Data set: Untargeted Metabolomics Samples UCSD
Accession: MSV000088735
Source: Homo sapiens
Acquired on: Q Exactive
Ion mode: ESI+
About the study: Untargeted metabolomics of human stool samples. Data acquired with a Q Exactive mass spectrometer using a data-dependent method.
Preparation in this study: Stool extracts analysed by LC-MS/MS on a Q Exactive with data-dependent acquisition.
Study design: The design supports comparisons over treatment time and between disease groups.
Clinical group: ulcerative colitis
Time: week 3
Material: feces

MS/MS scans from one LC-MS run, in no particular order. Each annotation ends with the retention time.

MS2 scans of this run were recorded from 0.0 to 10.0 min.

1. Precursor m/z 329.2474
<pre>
- Mz = 67.0545; height = 24; ion = C5H7+
- Mz = 81.0699; height = 31; ion = C6H9+
- Mz = 93.0699; height = 36; ion = C7H9+
- Mz = 107.0856; height = 30; ion = C8H11+
- Mz = 109.1013; height = 26; ion = C8H13+
- Mz = 119.0857; height = 28; ion = C9H11+
- Mz = 121.1013; height = 26; ion = C9H13+
- Mz = 131.0859; height = 29; ion = C10H11+ (loss of C12H22O2)
- Mz = 161.1323; height = 26; ion = C12H17+ (loss of C10H16O2)
- Mz = 329.2474; height = 100; ion = precursor
</pre>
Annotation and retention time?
Composition C22H33O2+; not identified further. Observed at 6.51 min.

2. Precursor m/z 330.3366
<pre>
- Mz = 57.0703; height = 2; ion = C4H9+
- Mz = 80.9480; height = 2
- Mz = 88.0757; height = 7
- Mz = 90.9767; height = 4
- Mz = 102.0915; height = 2
- Mz = 106.0863; height = 6
- Mz = 149.0598; height = 4
- Mz = 288.1508; height = 3
- Mz = 312.3261; height = 4; ion = C20H42NO+ (loss of H2O)
- Mz = 330.3365; height = 100; ion = precursor
</pre>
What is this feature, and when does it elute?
Composition C20H44NO2+; not identified further. Observed at 5.17 min.

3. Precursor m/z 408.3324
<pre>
- Mz = 59.0496; height = 19; ion = C3H7O+
- Mz = 87.0441; height = 47; ion = C4H7O2+
- Mz = 89.0598; height = 23
- Mz = 90.9766; height = 16
- Mz = 103.0390; height = 37; ion = C4H7O3+
- Mz = 163.0965; height = 100; ion = C7H15O4+
- Mz = 191.0916; height = 26; ion = C8H15O5+
- Mz = 195.1232; height = 17; ion = C8H19O5+
- Mz = 209.1021; height = 51; ion = C8H17O6+ (loss of C13H29N)
- Mz = 335.1665; height = 18
</pre>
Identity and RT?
Likely formula C21H42O6 ([M+NH4]+, ion C21H46NO6+). Observed at 6.28 min.
Possible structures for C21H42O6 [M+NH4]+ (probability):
2-[2-[2-(2-tridecoxyethoxy)ethoxy]ethoxy]acetic acid, CCCCCCCCCCCCCOCCOCCOCCOCC(=O)O 30%
not listed 70%

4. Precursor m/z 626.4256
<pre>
- Mz = 89.0597; height = 22
- Mz = 95.0854; height = 10; ion = C7H11+
- Mz = 133.0862; height = 12
- Mz = 141.0184; height = 11; ion = C6H5O4+
- Mz = 151.0755; height = 100; ion = C9H11O2+
- Mz = 177.0912; height = 26; ion = C11H13O2+
- Mz = 191.1069; height = 16; ion = C12H15O2+
- Mz = 205.1226; height = 24; ion = C13H17O2+
- Mz = 295.2990; height = 10; ion = C20H39O+
- Mz = 415.3573; height = 40; ion = C28H47O2+
</pre>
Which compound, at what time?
Likely formula C34H56O9 ([M+NH4]+, ion C34H60NO9+). Observed at 6.53 min.

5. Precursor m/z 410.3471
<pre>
- Mz = 89.0597; height = 100
- Mz = 90.9766; height = 26
- Mz = 112.9998; height = 10
- Mz = 131.9330; height = 6
- Mz = 133.0862; height = 65
- Mz = 151.0968; height = 12; ion = C6H15O4+
- Mz = 177.1122; height = 8
- Mz = 195.1231; height = 6; ion = C8H19O5+
- Mz = 239.1489; height = 75; ion = C10H23O6+ (loss of C11H25N)
- Mz = 240.1532; height = 7
</pre>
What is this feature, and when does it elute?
Likely formula C21H44O6 ([M+NH4]+, ion C21H48NO6+). Likely class: Organooxygen compounds. Observed at 5.63 min.
Possible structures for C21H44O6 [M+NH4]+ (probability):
2-[2-[2-[2-(2-undecoxyethoxy)ethoxy]ethoxy]ethoxy]ethanol, CCCCCCCCCCCOCCOCCOCCOCCOCCO 43%
CCCCCCCCCC(C)OCCOCCOCCOCCOCCO 19%
CCCCCCCCC(CC)OCCOCCOCCOCCOCCO 6%
not listed 32%

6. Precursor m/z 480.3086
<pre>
- Mz = 62.0604; height = 40; ion = C2H8NO+
- Mz = 81.0701; height = 12; ion = C6H9+
- Mz = 95.0855; height = 14; ion = C7H11+
- Mz = 104.1069; height = 63; ion = C5H14NO+
- Mz = 125.0004; height = 12; ion = C2H6O4P+
- Mz = 167.9798; height = 36
- Mz = 308.2943; height = 25; ion = C20H38NO+ (loss of C3H9O6P)
- Mz = 339.2891; height = 100; ion = C21H39O3+ (loss of C2H8NO4P)
- Mz = 340.2925; height = 24
- Mz = 421.2082; height = 31
</pre>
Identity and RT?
Composition C23H47NO7P+; not identified further. Observed at 5.38 min.

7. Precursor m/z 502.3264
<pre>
- Mz = 86.0965; height = 23; ion = C5H12N+
- Mz = 90.9766; height = 31
- Mz = 104.1071; height = 100; ion = C5H14NO+
- Mz = 220.9346; height = 16
- Mz = 288.9218; height = 8
- Mz = 320.9557; height = 7
- Mz = 443.2531; height = 31; ion = C21H41NaO6P+ (loss of C3H9N)
- Mz = 444.2564; height = 15
- Mz = 470.2818; height = 7
- Mz = 472.4352; height = 8
</pre>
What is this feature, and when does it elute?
Composition C24H50NNaO6P+; not identified further. Observed at 5.46 min.

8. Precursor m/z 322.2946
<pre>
- Mz = 57.0703; height = 47; ion = C4H9+
- Mz = 62.0605; height = 22
- Mz = 71.0858; height = 49; ion = C5H11+
- Mz = 85.1013; height = 33; ion = C6H13+
- Mz = 89.0597; height = 100
- Mz = 107.0703; height = 25; ion = C4H11O3+
- Mz = 133.0863; height = 26
- Mz = 151.0966; height = 80; ion = C6H15O4+ (loss of C11H25N)
- Mz = 165.1122; height = 18; ion = C7H17O4+ (loss of C10H23N)
- Mz = 305.2688; height = 21; ion = C17H37O4+ (loss of NH3)
</pre>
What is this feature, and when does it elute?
Composition C17H40NO4+; not identified further. Observed at 5.74 min.

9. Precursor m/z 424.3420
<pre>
- Mz = 60.0812; height = 16; ion = C3H10N+
- Mz = 69.0702; height = 8; ion = C5H9+
- Mz = 83.0856; height = 4; ion = C6H11+
- Mz = 85.0285; height = 100; ion = C4H5O2+
- Mz = 86.0318; height = 5
- Mz = 90.9766; height = 7
- Mz = 220.9344; height = 4
- Mz = 424.3419; height = 32; ion = precursor
</pre>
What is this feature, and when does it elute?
Composition C25H46NO4+; not identified further. Observed at 5.24 min.
